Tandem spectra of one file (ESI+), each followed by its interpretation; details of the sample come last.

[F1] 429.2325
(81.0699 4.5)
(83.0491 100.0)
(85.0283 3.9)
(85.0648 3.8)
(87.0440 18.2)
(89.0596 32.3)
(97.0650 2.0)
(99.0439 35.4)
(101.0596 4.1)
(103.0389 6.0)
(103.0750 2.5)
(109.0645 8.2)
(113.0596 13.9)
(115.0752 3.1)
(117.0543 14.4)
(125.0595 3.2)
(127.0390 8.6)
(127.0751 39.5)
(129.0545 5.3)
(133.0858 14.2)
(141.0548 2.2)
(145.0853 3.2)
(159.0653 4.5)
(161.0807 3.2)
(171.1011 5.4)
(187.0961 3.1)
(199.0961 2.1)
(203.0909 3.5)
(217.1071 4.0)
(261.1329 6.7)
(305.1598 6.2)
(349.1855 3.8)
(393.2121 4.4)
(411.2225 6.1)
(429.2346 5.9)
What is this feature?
C18H37O11+; most likely C18H36O11 as [M+H]+. No structure assigned. (p = 0.93). RT = 153 s.
Peak assignments: 429.2346 C18H37O11+ (precursor); 411.2225 C18H35O10+; 393.2121 C18H33O9+; 217.1071 C10H17O5+; 171.1011 C9H15O3+; 159.0653 C7H11O4+; 133.0858 C6H13O3+; 129.0545 C6H9O3+; 127.0751 C7H11O2+; 127.0390 C6H7O3+; 117.0543 C5H9O3+; 113.0596 C6H9O2+; 109.0645 C7H9O+; 103.0389 C4H7O3+; 101.0596 C5H9O2+; 99.0439 C5H7O2+; 89.0596 C4H9O2+; 87.0440 C4H7O2+; 83.0491 C5H7O+; 81.0699 C6H9+

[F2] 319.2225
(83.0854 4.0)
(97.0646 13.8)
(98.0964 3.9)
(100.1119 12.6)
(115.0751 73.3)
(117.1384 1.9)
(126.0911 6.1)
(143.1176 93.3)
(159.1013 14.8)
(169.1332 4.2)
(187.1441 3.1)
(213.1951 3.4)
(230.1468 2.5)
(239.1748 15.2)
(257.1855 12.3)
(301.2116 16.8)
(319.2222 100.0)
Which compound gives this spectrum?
C15H31N2O5+; most likely C15H30N2O5 as [M+H]+. No structure assigned. (p = 0.73). RT = 157 s.
Peak assignments: 319.2222 C15H31N2O5+ (precursor); 301.2116 C15H29N2O4+; 257.1855 C13H25N2O3+; 239.1748 C13H23N2O2+; 169.1332 C9H17N2O+; 159.1013 C8H15O3+; 143.1176 C7H15N2O+; 126.0911 C7H12NO+; 115.0751 C6H11O2+; 100.1119 C6H14N+; 98.0964 C6H12N+; 97.0646 C6H9O+; 83.0854 C6H11+

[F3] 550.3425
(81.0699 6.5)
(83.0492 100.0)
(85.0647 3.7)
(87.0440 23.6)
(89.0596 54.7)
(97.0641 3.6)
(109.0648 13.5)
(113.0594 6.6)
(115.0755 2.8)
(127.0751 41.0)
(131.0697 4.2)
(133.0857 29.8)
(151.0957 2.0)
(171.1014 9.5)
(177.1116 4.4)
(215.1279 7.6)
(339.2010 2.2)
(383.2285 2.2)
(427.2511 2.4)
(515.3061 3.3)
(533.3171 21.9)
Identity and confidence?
The ion is C23H52NO13+. (p = 0.96). RT = 163 s.
Peak assignments: 533.3171 C23H49O13+; 215.1279 C11H19O4+; 177.1116 C8H17O4+; 171.1014 C9H15O3+; 133.0857 C6H13O3+; 131.0697 C6H11O3+; 127.0751 C7H11O2+; 113.0594 C6H9O2+; 109.0648 C7H9O+; 89.0596 C4H9O2+; 87.0440 C4H7O2+; 83.0492 C5H7O+; 81.0699 C6H9+

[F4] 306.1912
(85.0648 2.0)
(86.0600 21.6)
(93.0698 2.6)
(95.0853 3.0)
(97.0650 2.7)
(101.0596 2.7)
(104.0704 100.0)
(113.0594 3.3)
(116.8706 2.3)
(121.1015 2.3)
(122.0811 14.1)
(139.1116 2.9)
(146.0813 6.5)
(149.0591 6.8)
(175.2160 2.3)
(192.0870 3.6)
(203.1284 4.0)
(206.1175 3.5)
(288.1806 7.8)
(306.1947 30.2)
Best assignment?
C14H28NO6+; most likely C14H27NO6 as [M+H]+. No structure assigned. Class: Fatty Acyls. (p = 0.97). RT = 170 s.
Peak assignments: 288.1806 C14H26NO5+; 203.1284 C10H19O4+; 149.0591 C9H9O2+; 146.0813 C6H12NO3+; 122.0811 C4H12NO3+; 104.0704 C4H10NO2+; 86.0600 C4H8NO+
Possible structures for C14H27NO6 [M+H]+ (probability): 10-[bis(2-hydroxyethyl)amino]oxy-10-oxodecanoic acid, O=C(O)CCCCCCCCC(=O)ON(CCO)CCO: 0.13; O=C(O)CCCCCCCCC(=O)NC(CO)(CO)CO (in silico): 0.10; something else: 0.77

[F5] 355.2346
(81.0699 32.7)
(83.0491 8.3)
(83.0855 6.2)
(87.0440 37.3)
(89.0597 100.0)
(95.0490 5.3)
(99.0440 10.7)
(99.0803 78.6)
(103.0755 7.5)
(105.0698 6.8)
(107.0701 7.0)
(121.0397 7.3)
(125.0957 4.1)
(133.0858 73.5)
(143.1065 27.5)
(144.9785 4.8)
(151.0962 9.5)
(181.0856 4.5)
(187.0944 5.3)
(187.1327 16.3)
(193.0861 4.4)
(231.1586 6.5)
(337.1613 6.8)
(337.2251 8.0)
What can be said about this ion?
C16H35O8+; most likely C16H34O8 as [M+H]+. No structure assigned. Class: Organooxygen compounds. (p = 0.98). RT = 170 s.
Peak assignments: 193.0861 C11H13O3+; 187.1327 C10H19O3+; 181.0856 C10H13O3+; 151.0962 C6H15O4+; 143.1065 C8H15O2+; 133.0858 C6H13O3+; 125.0957 C8H13O+; 107.0701 C4H11O3+; 105.0698 C8H9+; 103.0755 C5H11O2+; 99.0803 C6H11O+; 99.0440 C5H7O2+; 95.0490 C6H7O+; 89.0597 C4H9O2+; 87.0440 C4H7O2+; 83.0855 C6H11+; 83.0491 C5H7O+; 81.0699 C6H9+
Possible structures for C16H34O8 [M+H]+ (probability): CCC(CO)(COCCOCCO)COCCOCCOCCO (in silico): 0.15; something else: 0.85

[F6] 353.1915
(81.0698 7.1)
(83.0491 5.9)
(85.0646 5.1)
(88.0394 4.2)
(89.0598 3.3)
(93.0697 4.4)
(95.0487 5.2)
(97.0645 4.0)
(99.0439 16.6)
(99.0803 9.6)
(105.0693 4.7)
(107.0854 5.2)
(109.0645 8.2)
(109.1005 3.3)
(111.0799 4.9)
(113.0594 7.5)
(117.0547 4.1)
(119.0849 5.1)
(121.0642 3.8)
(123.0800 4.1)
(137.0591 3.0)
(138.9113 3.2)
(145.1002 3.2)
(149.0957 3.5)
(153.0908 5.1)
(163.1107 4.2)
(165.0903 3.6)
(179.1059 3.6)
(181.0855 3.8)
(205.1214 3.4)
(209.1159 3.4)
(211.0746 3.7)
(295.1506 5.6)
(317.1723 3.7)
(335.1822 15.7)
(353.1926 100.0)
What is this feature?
C14H29N2O8+; most likely C14H25NO8 as [M+NH4]+. No structure assigned. Another ion of the same compound would help confirm this. (p = 0.90). RT = 179 s.
Peak assignments: 353.1926 C14H29N2O8+ (precursor); 335.1822 C14H27N2O7+; 295.1506 C11H23N2O7+; 209.1159 C12H17O3+; 205.1214 C13H17O2+; 181.0855 C10H13O3+; 179.1059 C11H15O2+; 165.0903 C10H13O2+; 163.1107 C11H15O+; 153.0908 C9H13O2+; 149.0957 C10H13O+; 145.1002 C11H13+; 137.0591 C8H9O2+; 123.0800 C8H11O+; 121.0642 C8H9O+; 119.0849 C9H11+; 117.0547 C5H9O3+; 113.0594 C6H9O2+; 111.0799 C7H11O+; 109.1005 C8H13+; 109.0645 C7H9O+; 107.0854 C8H11+; 105.0693 C8H9+; 99.0803 C6H11O+; 99.0439 C5H7O2+; 97.0645 C6H9O+; 95.0487 C6H7O+; 93.0697 C7H9+; 89.0598 C4H9O2+; 88.0394 C3H6NO2+; 85.0646 C5H9O+; 83.0491 C5H7O+; 81.0698 C6H9+

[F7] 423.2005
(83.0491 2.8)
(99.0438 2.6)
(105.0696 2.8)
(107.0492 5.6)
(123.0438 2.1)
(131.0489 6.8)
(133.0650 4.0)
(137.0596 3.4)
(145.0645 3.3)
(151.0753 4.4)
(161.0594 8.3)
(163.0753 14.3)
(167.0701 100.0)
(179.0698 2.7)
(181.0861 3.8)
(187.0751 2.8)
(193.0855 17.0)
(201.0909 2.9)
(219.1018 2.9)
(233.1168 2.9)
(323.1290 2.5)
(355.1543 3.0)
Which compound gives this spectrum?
The ion is C22H31O8+. Class: Dibenzylbutane lignans. (p = 1.00). RT = 181 s.
Peak assignments: 193.0855 C11H13O3+; 167.0701 C9H11O3+; 163.0753 C10H11O2+; 161.0594 C10H9O2+; 151.0753 C9H11O2+; 131.0489 C9H7O+; 107.0492 C7H7O+

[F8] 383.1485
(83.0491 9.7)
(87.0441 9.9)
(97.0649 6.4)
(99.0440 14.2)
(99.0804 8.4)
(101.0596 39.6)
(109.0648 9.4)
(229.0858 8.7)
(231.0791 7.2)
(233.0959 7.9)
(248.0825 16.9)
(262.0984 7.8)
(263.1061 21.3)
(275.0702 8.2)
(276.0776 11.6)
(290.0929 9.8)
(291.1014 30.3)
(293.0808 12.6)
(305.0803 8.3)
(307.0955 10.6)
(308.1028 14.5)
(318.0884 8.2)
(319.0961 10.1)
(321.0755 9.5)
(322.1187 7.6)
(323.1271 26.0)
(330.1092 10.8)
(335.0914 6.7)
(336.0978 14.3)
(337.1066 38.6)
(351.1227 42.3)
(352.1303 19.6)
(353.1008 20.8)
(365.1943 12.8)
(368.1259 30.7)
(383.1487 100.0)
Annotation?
The ion is C22H23O6+. (p = 1.00). RT = 185 s.
Peak assignments: 383.1487 C22H23O6+ (precursor); 368.1259 C21H20O6+•; 353.1008 C20H17O6+; 352.1303 C21H20O5+•; 351.1227 C21H19O5+; 337.1066 C20H17O5+; 336.0978 C20H16O5+•; 335.0914 C20H15O5+; 330.1092 C18H18O6+•; 323.1271 C20H19O4+; 322.1187 C20H18O4+•; 321.0755 C19H13O5+; 319.0961 C20H15O4+; 318.0884 C20H14O4+•; 308.1028 C19H16O4+•; 307.0955 C19H15O4+; 305.0803 C19H13O4+; 293.0808 C18H13O4+; 291.1014 C19H15O3+; 290.0929 C19H14O3+•; 276.0776 C18H12O3+•; 263.1061 C18H15O2+; 262.0984 C18H14O2+•; 248.0825 C17H12O2+•; 233.0959 C17H13O+; 231.0791 C17H11O+; 229.0858 C14H13O3+; 109.0648 C7H9O+; 101.0596 C5H9O2+; 99.0804 C6H11O+; 99.0440 C5H7O2+; 97.0649 C6H9O+; 87.0441 C4H7O2+; 83.0491 C5H7O+

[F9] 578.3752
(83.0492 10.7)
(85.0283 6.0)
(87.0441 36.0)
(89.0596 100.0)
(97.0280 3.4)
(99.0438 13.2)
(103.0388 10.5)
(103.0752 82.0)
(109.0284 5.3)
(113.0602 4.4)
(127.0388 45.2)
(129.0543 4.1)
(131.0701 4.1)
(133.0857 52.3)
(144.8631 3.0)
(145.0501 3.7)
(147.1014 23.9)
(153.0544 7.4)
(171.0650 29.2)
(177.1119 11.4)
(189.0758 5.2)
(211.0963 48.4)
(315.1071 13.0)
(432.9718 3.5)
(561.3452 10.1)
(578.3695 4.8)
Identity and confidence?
C25H56NO13+; most likely C25H52O13 as [M+NH4]+. No structure assigned. Class: Organooxygen compounds. (p = 0.94). RT = 186 s.
Peak assignments: 578.3695 C25H56NO13+ (precursor); 561.3452 C25H53O13+; 315.1071 C14H19O8+; 211.0963 C11H15O4+; 189.0758 C8H13O5+; 177.1119 C8H17O4+; 171.0650 C8H11O4+; 153.0544 C8H9O3+; 147.1014 C7H15O3+; 133.0857 C6H13O3+; 131.0701 C6H11O3+; 129.0543 C6H9O3+; 127.0388 C6H7O3+; 113.0602 C6H9O2+; 109.0284 C6H5O2+; 103.0752 C5H11O2+; 103.0388 C4H7O3+; 99.0438 C5H7O2+; 89.0596 C4H9O2+; 87.0441 C4H7O2+; 85.0283 C4H5O2+; 83.0492 C5H7O+
Possible structures for C25H52O13 [M+NH4]+ (probability): COCCOCCOCCOCCOCCOCCOCCOCCOCCOCCOCCOCCO: 0.44; something else: 0.56

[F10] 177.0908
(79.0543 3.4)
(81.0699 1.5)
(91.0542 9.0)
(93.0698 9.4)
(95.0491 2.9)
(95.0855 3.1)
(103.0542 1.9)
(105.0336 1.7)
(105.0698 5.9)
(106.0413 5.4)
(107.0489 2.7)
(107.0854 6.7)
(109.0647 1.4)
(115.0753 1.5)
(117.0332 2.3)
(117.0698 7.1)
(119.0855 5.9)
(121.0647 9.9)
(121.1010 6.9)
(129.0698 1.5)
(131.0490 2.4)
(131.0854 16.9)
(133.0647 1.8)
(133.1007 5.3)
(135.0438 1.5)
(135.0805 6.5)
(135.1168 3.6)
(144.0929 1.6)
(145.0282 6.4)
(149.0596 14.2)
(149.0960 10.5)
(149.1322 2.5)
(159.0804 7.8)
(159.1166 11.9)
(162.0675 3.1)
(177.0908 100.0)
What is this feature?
The ion is C11H13O2+. (p = 1.00). RT = 187 s.
Peak assignments: 177.0908 C11H13O2+ (precursor); 162.0675 C10H10O2+•; 159.0804 C11H11O+; 149.0960 C10H13O+; 149.0596 C9H9O2+; 135.0805 C9H11O+; 135.0438 C8H7O2+; 133.1007 C10H13+; 133.0647 C9H9O+; 131.0854 C10H11+; 131.0490 C9H7O+; 129.0698 C10H9+; 121.1010 C9H13+; 121.0647 C8H9O+; 119.0855 C9H11+; 117.0698 C9H9+; 117.0332 C8H5O+; 109.0647 C7H9O+; 107.0854 C8H11+; 107.0489 C7H7O+; 106.0413 C7H6O+•; 105.0698 C8H9+; 105.0336 C7H5O+; 103.0542 C8H7+; 95.0855 C7H11+; 95.0491 C6H7O+; 93.0698 C7H9+; 91.0542 C7H7+; 81.0699 C6H9+; 79.0543 C6H7+

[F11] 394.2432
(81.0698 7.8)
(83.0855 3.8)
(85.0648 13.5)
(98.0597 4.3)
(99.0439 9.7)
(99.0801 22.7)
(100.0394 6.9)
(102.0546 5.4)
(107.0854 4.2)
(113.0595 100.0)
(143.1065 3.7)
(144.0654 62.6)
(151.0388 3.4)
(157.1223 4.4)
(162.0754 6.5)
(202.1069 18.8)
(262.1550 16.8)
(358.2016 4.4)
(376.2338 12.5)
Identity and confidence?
Ion formula probably C18H36NO8+. Another ion of the same compound would help confirm this. (p = 0.77). RT = 192 s.
Peak assignments: 376.2338 C18H34NO7+; 262.1550 C16H22O3+•; 202.1069 C9H16NO4+; 162.0754 C6H12NO4+; 157.1223 C9H17O2+; 144.0654 C6H10NO3+; 113.0595 C6H9O2+; 107.0854 C8H11+; 102.0546 C4H8NO2+; 100.0394 C4H6NO2+; 99.0801 C6H11O+; 99.0439 C5H7O2+; 98.0597 C5H8NO+; 85.0648 C5H9O+; 81.0698 C6H9+

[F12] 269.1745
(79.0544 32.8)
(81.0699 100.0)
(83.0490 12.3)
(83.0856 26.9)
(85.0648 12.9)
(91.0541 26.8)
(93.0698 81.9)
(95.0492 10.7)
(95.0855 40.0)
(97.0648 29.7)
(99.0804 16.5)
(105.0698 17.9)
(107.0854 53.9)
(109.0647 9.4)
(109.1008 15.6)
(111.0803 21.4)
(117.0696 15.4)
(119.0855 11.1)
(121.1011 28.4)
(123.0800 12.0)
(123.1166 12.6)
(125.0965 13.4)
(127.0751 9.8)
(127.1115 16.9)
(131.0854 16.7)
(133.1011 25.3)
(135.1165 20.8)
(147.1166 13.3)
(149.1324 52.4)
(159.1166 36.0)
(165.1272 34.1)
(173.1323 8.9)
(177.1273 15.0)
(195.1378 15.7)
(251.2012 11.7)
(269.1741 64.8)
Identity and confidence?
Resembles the [M+H-H2O]+ spectrum of Dodecanedioic acid (O=C(O)CCCCCCCCCCC(=O)O, m/z 213.1485); the precursor differs by +C3H4O. That gives C15H25O4+. The link is tentative. RT = 238 s.
Peak assignments: 269.1741 C15H25O4+ (precursor); 177.1273 C12H17O+; 165.1272 C11H17O+; 159.1166 C12H15+; 149.1324 C11H17+; 135.1165 C10H15+; 133.1011 C10H13+; 131.0854 C10H11+; 127.1115 C8H15O+; 127.0751 C7H11O2+; 125.0965 C8H13O+; 123.1166 C9H15+; 123.0800 C8H11O+; 121.1011 C9H13+; 117.0696 C9H9+; 111.0803 C7H11O+; 109.1008 C8H13+; 107.0854 C8H11+; 105.0698 C8H9+; 99.0804 C6H11O+; 97.0648 C6H9O+; 95.0855 C7H11+; 93.0698 C7H9+; 91.0541 C7H7+; 85.0648 C5H9O+; 83.0856 C6H11+; 83.0490 C5H7O+; 81.0699 C6H9+; 79.0544 C6H7+

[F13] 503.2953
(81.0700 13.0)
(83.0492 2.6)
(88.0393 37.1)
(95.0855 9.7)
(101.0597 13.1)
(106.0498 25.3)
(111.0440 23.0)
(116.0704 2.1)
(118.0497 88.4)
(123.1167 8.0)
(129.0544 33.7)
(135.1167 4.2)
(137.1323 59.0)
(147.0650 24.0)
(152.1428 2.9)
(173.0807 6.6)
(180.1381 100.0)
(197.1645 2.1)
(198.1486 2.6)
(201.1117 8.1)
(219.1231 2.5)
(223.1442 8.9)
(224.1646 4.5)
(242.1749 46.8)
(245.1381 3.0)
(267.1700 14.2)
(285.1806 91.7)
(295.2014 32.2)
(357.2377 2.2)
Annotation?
C24H43N2O9+; most likely C24H42N2O9 as [M+H]+. No structure assigned. (p = 0.93). RT = 254 s.
Peak assignments: 295.2014 C16H27N2O3+; 285.1806 C14H25N2O4+; 267.1700 C14H23N2O3+; 242.1749 C13H24NO3+; 224.1646 C13H22NO2+; 223.1442 C12H19N2O2+; 201.1117 C10H17O4+; 180.1381 C11H18NO+; 173.0807 C8H13O4+; 147.0650 C6H11O4+; 137.1323 C10H17+; 135.1167 C10H15+; 129.0544 C6H9O3+; 123.1167 C9H15+; 118.0497 C4H8NO3+; 111.0440 C6H7O2+; 106.0498 C3H8NO3+; 101.0597 C5H9O2+; 95.0855 C7H11+; 88.0393 C3H6NO2+; 81.0700 C6H9+

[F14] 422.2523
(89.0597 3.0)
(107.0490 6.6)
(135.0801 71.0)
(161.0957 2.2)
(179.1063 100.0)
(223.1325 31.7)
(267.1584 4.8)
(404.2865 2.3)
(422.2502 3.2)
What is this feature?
C23H36NO6+; most likely C23H32O6 as [M+NH4]+. No structure assigned. Class: Benzene and substituted derivatives. (p = 0.99). RT = 268 s.
Peak assignments: 422.2502 C23H36NO6+ (precursor); 267.1584 C15H23O4+; 223.1325 C13H19O3+; 179.1063 C11H15O2+; 135.0801 C9H11O+; 107.0490 C7H7O+
Possible structures for C23H32O6 [M+NH4]+ (probability): CC(C)(c1ccc(OCCOCCO)cc1)c1ccc(OCCOCCO)cc1: 0.18; CC(C)(c1ccc(OCCO)cc1)c1ccc(OCCOCCOCCO)cc1 (in silico): 0.18; something else: 0.64

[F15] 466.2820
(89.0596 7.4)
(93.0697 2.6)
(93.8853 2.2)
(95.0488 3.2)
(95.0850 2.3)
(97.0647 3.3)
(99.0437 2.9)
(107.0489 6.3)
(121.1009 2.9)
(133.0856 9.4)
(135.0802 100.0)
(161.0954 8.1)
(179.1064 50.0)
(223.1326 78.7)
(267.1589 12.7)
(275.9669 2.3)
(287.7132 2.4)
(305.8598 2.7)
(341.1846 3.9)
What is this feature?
C25H40NO7+; most likely C25H36O7 as [M+NH4]+. No structure assigned. Class: Benzene and substituted derivatives. (p = 0.99). RT = 272 s.
Peak assignments: 267.1589 C15H23O4+; 223.1326 C13H19O3+; 179.1064 C11H15O2+; 161.0954 C11H13O+; 135.0802 C9H11O+; 107.0489 C7H7O+
Possible structures for C25H36O7 [M+NH4]+ (probability): CC(C)(c1ccc(OCCOCCO)cc1)c1ccc(OCCOCCOCCO)cc1 (in silico): 0.21; something else: 0.79

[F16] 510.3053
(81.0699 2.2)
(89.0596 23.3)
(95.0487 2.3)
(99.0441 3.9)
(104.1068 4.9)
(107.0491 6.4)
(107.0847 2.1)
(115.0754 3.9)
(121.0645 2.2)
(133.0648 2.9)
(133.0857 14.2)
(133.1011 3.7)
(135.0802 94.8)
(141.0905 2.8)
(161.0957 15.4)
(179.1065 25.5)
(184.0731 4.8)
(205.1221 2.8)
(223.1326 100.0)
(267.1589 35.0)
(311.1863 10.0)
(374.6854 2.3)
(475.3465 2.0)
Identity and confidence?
C27H44NO8+; most likely C27H40O8 as [M+NH4]+. No structure assigned. Class: Benzene and substituted derivatives. (p = 0.97). RT = 273 s.
Peak assignments: 311.1863 C17H27O5+; 267.1589 C15H23O4+; 223.1326 C13H19O3+; 179.1065 C11H15O2+; 161.0957 C11H13O+; 135.0802 C9H11O+; 107.0491 C7H7O+
Possible structures for C27H40O8 [M+NH4]+ (probability): CC(C)(c1ccc(OCCOCCOCCO)cc1)c1ccc(OCCOCCOCCO)cc1: 0.25; CC(C)(c1ccc(OCCOCCO)cc1)c1ccc(OCCOCCOCCOCCO)cc1 (in silico): 0.08; CCC(c1ccc(OCCOCCOCCO)cc1)c1ccc(OCCOCCOCCO)cc1: 0.04; something else: 0.63

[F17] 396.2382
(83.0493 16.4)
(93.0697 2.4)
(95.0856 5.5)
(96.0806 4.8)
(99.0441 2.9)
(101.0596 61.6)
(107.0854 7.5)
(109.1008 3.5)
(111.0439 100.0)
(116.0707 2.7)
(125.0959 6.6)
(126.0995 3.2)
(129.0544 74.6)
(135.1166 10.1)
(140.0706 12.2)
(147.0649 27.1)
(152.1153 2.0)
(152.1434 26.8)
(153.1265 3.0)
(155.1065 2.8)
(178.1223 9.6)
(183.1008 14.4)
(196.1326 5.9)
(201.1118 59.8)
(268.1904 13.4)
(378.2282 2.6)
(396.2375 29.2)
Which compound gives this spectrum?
Ion C21H34NO6+; neutral C21H33NO6, RDBE 6; structure open. RT = 285 s.
Peak assignments: 396.2375 C21H34NO6+ (precursor); 268.1904 C15H26NO3+; 201.1118 C10H17O4+; 196.1326 C11H18NO2+; 183.1008 C10H15O3+; 178.1223 C11H16NO+; 152.1434 C10H18N+; 147.0649 C6H11O4+; 140.0706 C7H10NO2+; 135.1166 C10H15+; 129.0544 C6H9O3+; 125.0959 C8H13O+; 111.0439 C6H7O2+; 107.0854 C8H11+; 101.0596 C5H9O2+; 96.0806 C6H10N+; 95.0856 C7H11+; 83.0493 C5H7O+

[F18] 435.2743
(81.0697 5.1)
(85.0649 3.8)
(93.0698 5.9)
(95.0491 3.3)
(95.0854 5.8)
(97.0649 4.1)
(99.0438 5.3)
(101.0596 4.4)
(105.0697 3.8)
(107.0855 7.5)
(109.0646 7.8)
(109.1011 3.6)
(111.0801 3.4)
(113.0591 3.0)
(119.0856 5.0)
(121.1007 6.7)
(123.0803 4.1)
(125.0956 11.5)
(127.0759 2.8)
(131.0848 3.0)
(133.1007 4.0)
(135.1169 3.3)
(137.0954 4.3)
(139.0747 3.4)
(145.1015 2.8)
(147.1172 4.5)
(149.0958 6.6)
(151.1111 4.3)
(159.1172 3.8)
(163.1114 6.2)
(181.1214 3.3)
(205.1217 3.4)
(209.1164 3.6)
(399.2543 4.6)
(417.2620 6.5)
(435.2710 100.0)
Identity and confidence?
The ion is C25H39O6+. (p = 0.99). RT = 288 s.
Peak assignments: 435.2710 C25H39O6+ (precursor); 417.2620 C25H37O5+; 399.2543 C25H35O4+; 209.1164 C12H17O3+; 205.1217 C13H17O2+; 181.1214 C11H17O2+; 163.1114 C11H15O+; 159.1172 C12H15+; 151.1111 C10H15O+; 149.0958 C10H13O+; 147.1172 C11H15+; 145.1015 C11H13+; 139.0747 C8H11O2+; 137.0954 C9H13O+; 135.1169 C10H15+; 133.1007 C10H13+; 131.0848 C10H11+; 127.0759 C7H11O2+; 125.0956 C8H13O+; 123.0803 C8H11O+; 121.1007 C9H13+; 119.0856 C9H11+; 113.0591 C6H9O2+; 111.0801 C7H11O+; 109.1011 C8H13+; 109.0646 C7H9O+; 107.0855 C8H11+; 105.0697 C8H9+; 101.0596 C5H9O2+; 99.0438 C5H7O2+; 97.0649 C6H9O+; 95.0854 C7H11+; 95.0491 C6H7O+; 93.0698 C7H9+; 85.0649 C5H9O+; 81.0697 C6H9+

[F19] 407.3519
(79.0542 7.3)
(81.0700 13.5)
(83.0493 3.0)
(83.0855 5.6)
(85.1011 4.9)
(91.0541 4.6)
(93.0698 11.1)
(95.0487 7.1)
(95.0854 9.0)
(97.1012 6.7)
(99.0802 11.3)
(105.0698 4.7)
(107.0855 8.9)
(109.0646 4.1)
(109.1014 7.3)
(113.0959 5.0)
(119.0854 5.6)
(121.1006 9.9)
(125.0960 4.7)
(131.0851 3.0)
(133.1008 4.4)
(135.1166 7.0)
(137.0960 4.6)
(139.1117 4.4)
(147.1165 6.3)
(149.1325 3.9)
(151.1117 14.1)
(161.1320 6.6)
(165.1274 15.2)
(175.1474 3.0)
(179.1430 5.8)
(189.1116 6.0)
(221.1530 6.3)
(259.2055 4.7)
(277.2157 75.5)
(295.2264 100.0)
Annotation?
Ion formula probably C26H47O3+. (p = 0.56). RT = 461 s.
Peak assignments: 295.2264 C18H31O3+; 277.2157 C18H29O2+; 221.1530 C14H21O2+; 179.1430 C12H19O+; 165.1274 C11H17O+; 161.1320 C12H17+; 151.1117 C10H15O+; 147.1165 C11H15+; 139.1117 C9H15O+; 137.0960 C9H13O+; 135.1166 C10H15+; 133.1008 C10H13+; 125.0960 C8H13O+; 121.1006 C9H13+; 119.0854 C9H11+; 113.0959 C7H13O+; 109.1014 C8H13+; 109.0646 C7H9O+; 107.0855 C8H11+; 105.0698 C8H9+; 99.0802 C6H11O+; 97.1012 C7H13+; 95.0854 C7H11+; 95.0487 C6H7O+; 93.0698 C7H9+; 91.0541 C7H7+; 85.1011 C6H13+; 83.0855 C6H11+; 81.0700 C6H9+; 79.0542 C6H7+

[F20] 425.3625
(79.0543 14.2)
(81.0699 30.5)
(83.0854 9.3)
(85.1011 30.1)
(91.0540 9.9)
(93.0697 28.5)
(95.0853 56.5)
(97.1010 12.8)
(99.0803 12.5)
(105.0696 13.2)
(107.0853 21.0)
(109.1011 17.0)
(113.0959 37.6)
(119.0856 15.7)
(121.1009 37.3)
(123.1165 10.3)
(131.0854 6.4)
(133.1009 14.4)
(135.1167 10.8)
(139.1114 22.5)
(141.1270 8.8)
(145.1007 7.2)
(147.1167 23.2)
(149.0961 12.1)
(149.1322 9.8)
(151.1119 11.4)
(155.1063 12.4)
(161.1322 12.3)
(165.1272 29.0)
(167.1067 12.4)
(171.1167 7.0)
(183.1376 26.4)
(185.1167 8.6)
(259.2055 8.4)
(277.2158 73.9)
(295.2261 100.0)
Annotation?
Formula only (level 4): C26H48O4, [M+H]+. RT = 462 s.
Peak assignments: 295.2261 C18H31O3+; 185.1167 C10H17O3+; 183.1376 C11H19O2+; 171.1167 C13H15+; 167.1067 C10H15O2+; 165.1272 C11H17O+; 161.1322 C12H17+; 155.1063 C9H15O2+; 151.1119 C10H15O+; 149.1322 C11H17+; 149.0961 C10H13O+; 147.1167 C11H15+; 145.1007 C11H13+; 141.1270 C9H17O+; 139.1114 C9H15O+; 135.1167 C10H15+; 133.1009 C10H13+; 131.0854 C10H11+; 123.1165 C9H15+; 121.1009 C9H13+; 119.0856 C9H11+; 113.0959 C7H13O+; 109.1011 C8H13+; 107.0853 C8H11+; 105.0696 C8H9+; 99.0803 C6H11O+; 97.1010 C7H13+; 95.0853 C7H11+; 93.0697 C7H9+; 91.0540 C7H7+; 85.1011 C6H13+; 83.0854 C6H11+; 81.0699 C6H9+; 79.0543 C6H7+

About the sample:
Species named by the depositors: Homo sapiens
MS platform: Q Exactive
Study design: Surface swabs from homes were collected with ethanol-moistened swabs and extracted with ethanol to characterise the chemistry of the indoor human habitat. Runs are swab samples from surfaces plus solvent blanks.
Extract: ethanol
Material: surface swab
Setting: house
Dataset: Homechem LCMS data
Tags: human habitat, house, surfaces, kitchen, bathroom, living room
